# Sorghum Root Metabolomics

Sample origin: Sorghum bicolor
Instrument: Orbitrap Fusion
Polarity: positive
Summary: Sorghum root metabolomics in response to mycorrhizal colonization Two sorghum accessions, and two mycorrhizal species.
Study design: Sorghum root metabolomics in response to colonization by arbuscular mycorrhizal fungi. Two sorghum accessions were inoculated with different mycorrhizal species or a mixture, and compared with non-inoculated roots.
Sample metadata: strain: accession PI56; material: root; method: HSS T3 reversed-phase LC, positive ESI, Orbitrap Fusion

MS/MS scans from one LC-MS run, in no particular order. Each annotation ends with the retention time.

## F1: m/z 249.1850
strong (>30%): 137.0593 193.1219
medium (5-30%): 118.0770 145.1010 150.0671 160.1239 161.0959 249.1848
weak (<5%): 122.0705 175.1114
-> Ion formula C16H25O2+; adduct and structure open. Confidence 1.00. Eluted at 15.85 min.
Peaks: 118.0770: C9H10+•; 137.0593: C8H9O2+; 145.1010: C11H13+; 161.0959: C11H13O+ loss of C5H12O; 175.1114: C12H15O+ loss of C4H10O; 193.1219: C12H17O2+ loss of C4H8; 249.1848: C16H25O2+ (precursor)

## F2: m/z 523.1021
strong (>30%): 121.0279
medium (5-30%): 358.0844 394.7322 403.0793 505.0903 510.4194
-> C30H19O9+; most likely C30H18O9 as [M+H]+. No structure assigned. Confidence 0.97. Eluted at 15.26 min.
Peaks: 121.0279: C7H5O2+; 403.0793: C23H15O7+; 505.0903: C30H17O8+ loss of H2O

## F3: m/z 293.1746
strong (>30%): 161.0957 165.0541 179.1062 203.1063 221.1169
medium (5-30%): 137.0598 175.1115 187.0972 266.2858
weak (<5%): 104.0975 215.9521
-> Ion formula C17H25O4+; adduct and structure open. Confidence 0.97. Eluted at 15.96 min.
Peaks: 137.0598: C8H9O2+; 161.0957: C11H13O+; 165.0541: C9H9O3+; 175.1115: C12H15O+; 179.1062: C11H15O2+; 203.1063: C13H15O2+ loss of C4H10O2; 221.1169: C13H17O3+ loss of C4H8O

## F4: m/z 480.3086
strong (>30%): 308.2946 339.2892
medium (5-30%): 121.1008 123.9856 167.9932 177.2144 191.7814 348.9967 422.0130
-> Lipid: LPE 18:1 (C23H46NO7P, [M+H]+). Eluted at 16.01 min.
Peaks: 121.1008: C9H13+; 308.2946: C20H38NO+

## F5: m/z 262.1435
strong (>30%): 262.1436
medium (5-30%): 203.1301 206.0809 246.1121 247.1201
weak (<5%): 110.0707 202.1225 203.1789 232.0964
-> C15H20NO3+; most likely C15H19NO3 as [M+H]+. No structure assigned. Likely class: Benzoxazoles. Confidence 0.96. Eluted at 16.08 min.
Peaks: 202.1225: C13H16NO+ loss of C2H4O2; 203.1301: C13H17NO+•; 206.0809: C11H12NO3+ loss of C4H8; 232.0964: C13H14NO3+ loss of C2H6; 246.1121: C14H16NO3+ loss of CH4; 247.1201: C14H17NO3+•; 262.1436: C15H20NO3+ (precursor)

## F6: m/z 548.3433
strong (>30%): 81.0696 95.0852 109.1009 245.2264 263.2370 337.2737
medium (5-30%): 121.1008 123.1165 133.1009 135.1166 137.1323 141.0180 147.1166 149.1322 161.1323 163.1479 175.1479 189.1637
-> C27H50NO10+; most likely C27H46O10 as [M+NH4]+. No structure assigned. Likely class: Fatty Acyls. Confidence 0.93. Eluted at 15.91 min.
Peaks: 81.0696: C6H9+; 95.0852: C7H11+; 109.1009: C8H13+; 121.1008: C9H13+; 123.1165: C9H15+; 133.1009: C10H13+; 135.1166: C10H15+; 137.1323: C10H17+; 141.0180: C6H5O4+; 147.1166: C11H15+; 149.1322: C11H17+; 161.1323: C12H17+; 163.1479: C12H19+; 175.1479: C13H19+; 189.1637: C14H21+; 245.2264: C18H29+

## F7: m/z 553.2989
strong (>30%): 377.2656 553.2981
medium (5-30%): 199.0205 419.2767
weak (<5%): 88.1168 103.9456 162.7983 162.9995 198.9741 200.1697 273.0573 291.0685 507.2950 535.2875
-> C27H46NaO10+; most likely C27H46O10 as [M+Na]+. No structure assigned. Confidence 0.97. Eluted at 15.68 min.
Possible structures for C27H46O10 [M+Na]+ (probability): CCCCCC=CCC=CCCCCCCCC(=O)OCC(O)COC1OC(C(=O)O)C(O)C(O)C1O 20%; none of these 80%
Peaks: 162.9995: C6H4NaO4+; 199.0205: C6H8NaO6+; 273.0573: C9H14NaO8+; 291.0685: C9H16NaO9+; 377.2656: C21H38NaO4+; 419.2767: C25H39O5+; 553.2981: C27H46NaO10+ (precursor)

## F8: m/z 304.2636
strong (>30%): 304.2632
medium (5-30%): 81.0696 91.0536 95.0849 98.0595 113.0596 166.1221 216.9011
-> C20H34NO+; most likely C20H33NO as [M+H]+. No structure assigned. Confidence 0.73. Eluted at 16.10 min.
Peaks: 81.0696: C6H9+; 91.0536: C7H7+; 95.0849: C7H11+; 98.0595: C5H8NO+; 166.1221: C10H16NO+; 304.2632: C20H34NO+ (precursor)

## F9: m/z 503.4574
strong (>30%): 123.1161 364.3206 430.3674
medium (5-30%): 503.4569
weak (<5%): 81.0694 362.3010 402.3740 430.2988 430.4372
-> Formula C32H58N2O2 ([M+H]+), rings plus double bonds: 5. No structure assigned. Eluted at 15.79 min.
Peaks: 123.1161: C9H15+; 364.3206: C23H42NO2+; 430.3674: C28H48NO2+ loss of C4H11N; 503.4569: C32H59N2O2+ (precursor)

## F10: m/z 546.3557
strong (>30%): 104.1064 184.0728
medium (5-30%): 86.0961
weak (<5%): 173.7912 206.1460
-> Lipid: LPC 20:3 (C28H52NO7P, [M+H]+). Eluted at 15.86 min.
Peaks: 86.0961: C5H12N+; 104.1064: C5H14NO+; 184.0728: C5H15NO4P+
